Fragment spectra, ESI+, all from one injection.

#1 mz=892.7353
547.4725 = 352 <C35H63O4+>, 575.5012 = 65 <C37H67O4+>, 577.5197 = 183 <C37H69O4+>, 593.5134 = 125 <C37H69O5+>, 619.5286 = 71 <C39H71O5+>, 621.4885 = 116 <C41H65O4+>, 623.5021 = 86 <C41H67O4+>, 649.5202 = 69 <C43H69O4+>, 875.7314 = 148 <C57H97NO5+•>, 892.7467 = 999 <precursor>
Annotation?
Ion formula C57H98NO6+; adduct and structure open. Confidence 0.98. Elutes at 9.9 min.

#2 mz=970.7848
313.2726 = 13 <C19H37O3+>, 603.5353 = 24 <C39H71O4+>, 623.4971 = 118, 625.5145 = 165 <C41H69O4+>, 647.4962 = 19, 649.5129 = 25, 673.5117 = 11, 697.5148 = 27 <C47H69O4+>, 953.7579 = 41 <C63H101O6+ (NH3 lost)>, 970.7832 = 999 <precursor>
Identity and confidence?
triacylglycerol; TG 60:11; C63H100O6; [M+NH4]+. Elutes at 10.1 min.

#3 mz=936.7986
563.5005 = 48 <C36H67O4+>, 589.5198 = 24 <C38H69O4+>, 603.5363 = 109 <C39H71O4+>, 637.5187 = 152 <C42H69O4+>, 639.5333 = 23 <C42H71O4+>, 651.5328 = 30 <C43H71O4+>, 665.5483 = 22 <C44H73O4+>, 918.8624 = 26, 919.7776 = 139 <C60H103O6+ (NH3 lost)>, 936.8008 = 999 <precursor>
Annotation?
[M+NH4]+ of TG 57:7, C60H102O6 (rule-based lipid annotation). Elutes at 10.3 min.

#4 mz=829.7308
311.2583 = 8, 527.4802 = 7, 547.4719 = 103 <C35H63O4+>, 549.4857 = 29 <C35H65O4+>, 573.4851 = 37 <C37H65O4+>, 575.5029 = 200 <C37H67O4+>, 601.5114 = 41, 603.5306 = 34 <C39H71O4+>, 811.7195 = 51 <C53H95O5+ (H2O lost)>, 829.7247 = 999 <precursor>
Identity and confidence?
Likely formula C53H96O6 ([M+H]+, ion C53H97O6+). Confidence 0.98. Elutes at 10.2 min.

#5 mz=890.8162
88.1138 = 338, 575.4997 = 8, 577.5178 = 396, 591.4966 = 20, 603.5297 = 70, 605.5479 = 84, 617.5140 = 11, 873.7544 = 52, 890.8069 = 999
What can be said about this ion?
No annotation. Elutes at 10.1 min.

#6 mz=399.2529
154.0616 = 53 <C8H10O3+•>, 197.0806 = 350 <C10H13O4+>, 205.0833 = 49, 259.1264 = 48, 289.1353 = 53, 349.2130 = 81, 353.2471 = 50 <C24H33O2+ (CH2O2 lost)>, 367.2259 = 119 <C24H31O3+ (CH4O lost)>, 381.2432 = 163 <C25H33O3+ (H2O lost)>, 399.2551 = 999 <precursor>
Best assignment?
Ion formula C25H35O4+; adduct and structure open. Confidence 0.99. Elutes at 10.0 min.

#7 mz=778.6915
479.4091 = 192 <C30H55O4+>, 493.4253 = 119 <C31H57O4+>, 507.4413 = 321 <C32H59O4+>, 521.4556 = 159 <C33H61O4+>, 522.5241 = 334 <C34H68NO2+>, 535.4716 = 177 <C34H63O4+>, 540.5357 = 138 <C34H70NO3+>, 561.4879 = 113 <C36H65O4+>, 760.7526 = 132, 778.6988 = 999 <precursor>
Identity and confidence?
Level 4: C48H92NO6+. Elutes at 9.7 min.

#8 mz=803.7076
521.4522 = 296, 547.4725 = 75 <C35H63O4+>, 549.4847 = 373 <C35H65O4+>, 575.5006 = 127 <C37H67O4+>, 577.5049 = 28, 577.5288 = 33, 603.5279 = 52, 603.5521 = 22 <C36H75O6+>, 785.6978 = 47 <C51H93O5+ (H2O lost)>, 803.7094 = 999 <precursor>
What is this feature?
Tentative composition C51H95O6+. Elutes at 10.1 min.

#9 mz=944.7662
311.2517 = 30, 599.5026 = 210 <C39H67O4+>, 603.5312 = 61 <C39H71O4+>, 621.4865 = 110 <C41H65O4+>, 623.5035 = 80 <C41H67O4+>, 645.5378 = 24, 671.5038 = 25 <C45H67O4+>, 673.5179 = 44 <C45H69O4+>, 927.7419 = 80 <C61H99O6+ (NH3 lost)>, 944.7711 = 999 <precursor>
What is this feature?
[M+NH4]+ of TG 58:10, C61H98O6 (rule-based lipid annotation). Elutes at 10.1 min.

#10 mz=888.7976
88.1135 = 186, 313.2744 = 51 <C19H37O3+>, 339.2881 = 78 <C21H39O3+>, 575.5014 = 216 <C37H67O4+>, 577.5177 = 999 <C37H69O4+>, 589.4783 = 117, 603.5327 = 302 <C39H71O4+>, 605.5462 = 101 <C39H73O4+>, 853.7283 = 75, 871.7391 = 273
Annotation?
Ion formula C56H106NO6+; adduct and structure open. Confidence 0.91. Elutes at 10.0 min.

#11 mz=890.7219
545.4554 = 720 <C35H61O4+>, 575.5026 = 234 <C37H67O4+>, 577.5171 = 653 <C37H69O4+>, 591.4984 = 862 <C37H67O5+>, 603.5353 = 999 <C39H71O4+>, 605.5446 = 126, 617.5122 = 269 <C39H69O5+>, 619.4713 = 180 <C41H63O4+>, 621.4872 = 487 <C41H65O4+>, 873.7381 = 453
Annotation?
Level 3: TG 54:9 | C57H92O6 | [M+NH4]+. Elutes at 9.8 min.

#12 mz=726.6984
313.2745 = 229 <C19H37O3+>, 453.4313 = 253 <C29H57O3+>, 691.6567 = 999 <C45H87O4+ (H2O + NH3 lost)>, 726.6938 = 339 <precursor>
What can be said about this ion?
[M+NH4]+ of DG 16:0_26:0, C45H88O5 (rule-based lipid annotation). Elutes at 9.9 min.

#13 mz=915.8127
59.0632 = 52, 605.5388 = 44 <C38H71NO4+•>, 606.5453 = 33 <C38H72NO4+>, 611.8784 = 74, 612.8794 = 66, 615.5263 = 34 <C35H71N2O6+>, 632.6334 = 43 <C42H82NO2+>, 633.6358 = 103 <C46H81+>, 897.8769 = 79, 915.8106 = 999 <precursor>
Annotation?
Ion formula C57H107N2O6+; adduct and structure open. This ion alone may not settle the call. Confidence 0.97. Elutes at 10.4 min.

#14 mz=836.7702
88.1133 = 699, 523.4714 = 422 <C33H63O4+>, 535.4922 = 81, 536.5007 = 107 <C34H66NO3+>, 537.5121 = 198, 549.4827 = 304, 551.5016 = 999 <C35H67O4+>, 563.5182 = 97, 577.5207 = 283 <C37H69O4+>, 819.7596 = 772
What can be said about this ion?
Ion formula C52H102NO6+; adduct and structure open. Confidence 0.93. Elutes at 9.8 min.

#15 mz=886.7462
88.1125 = 365, 339.2906 = 101 <C21H39O3+>, 573.4814 = 508, 575.5021 = 702 <C37H67O4+>, 577.5167 = 999 <C37H69O4+>, 587.4636 = 150 <C37H63O5+>, 601.5144 = 269, 603.5347 = 396 <C39H71O4+>, 851.7082 = 183 <C55H95O6+ (H2O + NH3 lost)>, 869.7193 = 549 <C55H97O7+ (NH3 lost)>
Identity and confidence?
Ion formula C55H100NO7+; adduct and structure open. Likely class: Glycerolipids. Confidence 0.98. Elutes at 9.8 min.

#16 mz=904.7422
559.4714 = 931 <C36H63O4+>, 577.5144 = 212, 589.5161 = 374 <C38H69O4+>, 603.5322 = 479 <C39H71O4+>, 604.5364 = 280, 605.5176 = 999, 619.5299 = 221 <C39H71O5+>, 635.5042 = 248 <C42H67O4+>, 822.6652 = 605 <C52H88NO6+ (C6H10 lost)>, 887.7599 = 445
What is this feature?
Ion formula C58H98NO6+; adduct and structure open. Confidence 0.94. Elutes at 9.8 min.

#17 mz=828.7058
519.4373 = 145 <C33H59O4+>, 522.5239 = 999 <C34H68NO2+>, 531.4405 = 190 <C34H59O4+>, 540.5336 = 268 <C34H70NO3+>, 557.4560 = 216 <C36H61O4+>, 559.4693 = 534 <C36H63O4+>, 561.4836 = 422, 573.4860 = 403 <C37H65O4+>, 810.7660 = 734, 811.6761 = 196 <C52H91O6+ (NH3 lost)>
What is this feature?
Ion formula C52H94NO6+; adduct and structure open. Likely class: Glycerolipids. Confidence 0.98. Elutes at 9.7 min.

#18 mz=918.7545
311.2376 = 44 <C22H31O+>, 339.2894 = 43 <C21H39O3+>, 573.4873 = 558 <C37H65O4+>, 595.4709 = 62 <C39H63O4+>, 601.5178 = 30 <C39H69O4+>, 603.5357 = 84 <C39H71O4+>, 619.4738 = 186 <C41H63O4+>, 649.5190 = 381 <C43H69O4+>, 901.7294 = 138 <C59H97O6+ (NH3 lost)>, 918.7534 = 999 <precursor>
Best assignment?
[M+NH4]+ of TG 56:9, C59H96O6 (rule-based lipid annotation). Elutes at 10.0 min.

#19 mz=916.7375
339.2880 = 82 <C21H39O3+>, 571.4731 = 126 <C37H63O4+>, 577.5127 = 116, 599.4989 = 126, 601.5220 = 85, 603.5340 = 999 <C39H71O4+>, 617.5111 = 431 <C39H69O5+>, 649.5173 = 78 <C43H69O4+>, 881.7639 = 104, 899.7599 = 285
Identity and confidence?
Tentative composition C59H98NO6+. Elutes at 9.8 min.

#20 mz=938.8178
339.2879 = 19 <C21H39O3+>, 591.5303 = 47, 603.5330 = 246 <C39H71O4+>, 615.5306 = 79 <C40H71O4+>, 617.5473 = 19 <C40H73O4+>, 627.5330 = 20 <C41H71O4+>, 629.5497 = 30 <C41H73O4+>, 639.5328 = 125 <C42H71O4+>, 921.7866 = 94 <C60H105O6+ (NH3 lost)>, 938.8132 = 999 <precursor>
What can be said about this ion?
[M+NH4]+ of TG 57:6, C60H104O6 (rule-based lipid annotation). Elutes at 10.5 min.

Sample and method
Species: Homo sapiens
Dose: 200 uM
Treatment: BSA-oleic acid
Medium: delipidated serum DMEM
Time: 24 hours
Strain: HuH-7_Lok
Material: cells
Genotype: mock
Method: positive mode QTOF
Data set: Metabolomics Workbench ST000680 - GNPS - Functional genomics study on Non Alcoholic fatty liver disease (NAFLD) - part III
